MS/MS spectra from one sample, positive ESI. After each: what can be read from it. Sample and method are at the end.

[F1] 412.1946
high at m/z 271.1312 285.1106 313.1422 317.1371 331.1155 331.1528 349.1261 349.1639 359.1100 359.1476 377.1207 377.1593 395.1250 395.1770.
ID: Likely formula C20H26O8 ([M+NH4]+, ion C20H30NO8+). Eluted at 5.0 min.
Annotated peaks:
271.1312 = C17H19O3+
285.1106 = C17H17O4+
313.1422 = C19H21O4+ (loss of CH9NO4)
317.1371 = C18H21O5+ (loss of C2H9NO3)
331.1155 = C18H19O6+ (loss of C2H11NO2)
331.1528 = C19H23O5+ (loss of CH7NO3)
349.1261 = C18H21O7+ (loss of C2H9NO)
349.1639 = C19H25O6+ (loss of CH5NO2)
359.1476 = C20H23O6+ (loss of 2 H2O + NH3)
377.1593 = C20H25O7+ (loss of H2O + NH3)

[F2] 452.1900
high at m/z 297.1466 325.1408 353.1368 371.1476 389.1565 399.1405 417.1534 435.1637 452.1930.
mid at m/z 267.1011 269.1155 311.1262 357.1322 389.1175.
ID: Likely formula C22H26O9 ([M+NH4]+, ion C22H30NO9+). Eluted at 5.3 min.
Annotated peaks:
269.1155 = C17H17O3+
297.1466 = C19H21O3+
311.1262 = C19H19O4+
325.1408 = C20H21O4+
353.1368 = C21H21O5+ (loss of CH9NO4)
357.1322 = C20H21O6+ (loss of C2H9NO3)
371.1476 = C21H23O6+ (loss of CH7NO3)
389.1565 = C21H25O7+ (loss of CH5NO2)
399.1405 = C22H23O7+ (loss of 2 H2O + NH3)
417.1534 = C22H25O8+ (loss of H2O + NH3)
435.1637 = C22H27O9+ (loss of NH3)
452.1930 = C22H30NO9+ precursor

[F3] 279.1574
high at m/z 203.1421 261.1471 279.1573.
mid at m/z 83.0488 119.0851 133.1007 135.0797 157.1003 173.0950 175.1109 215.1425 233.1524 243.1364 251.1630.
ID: Likely formula C16H22O4 ([M+H]+, ion C16H23O4+). Eluted at 4.9 min.
Annotated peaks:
83.0488 = C5H7O+
119.0851 = C9H11+
133.1007 = C10H13+
135.0797 = C9H11O+
157.1003 = C12H13+
173.0950 = C12H13O+
175.1109 = C12H15O+
203.1421 = C14H19O+ (loss of C2H4O3)
215.1425 = C15H19O+ (loss of CH2O2 + H2O)
233.1524 = C15H21O2+ (loss of CH2O2)
243.1364 = C16H19O2+ (loss of 2 H2O)
251.1630 = C15H23O3+ (loss of CO)
261.1471 = C16H21O3+ (loss of H2O)
279.1573 = C16H23O4+ precursor

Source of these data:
Source given for the study: environmental samples
MS platform: Q Exactive
Study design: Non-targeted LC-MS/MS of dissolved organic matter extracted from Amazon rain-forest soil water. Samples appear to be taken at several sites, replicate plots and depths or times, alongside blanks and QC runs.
Sample metadata: setting: Amazon rain-forest soil; method: C18 reverse phase, positive mode, Q Exactive; extract: solid phase extraction (PPL), methanol; material: soil dissolved organic matter
Dataset: Soil DOM
Repository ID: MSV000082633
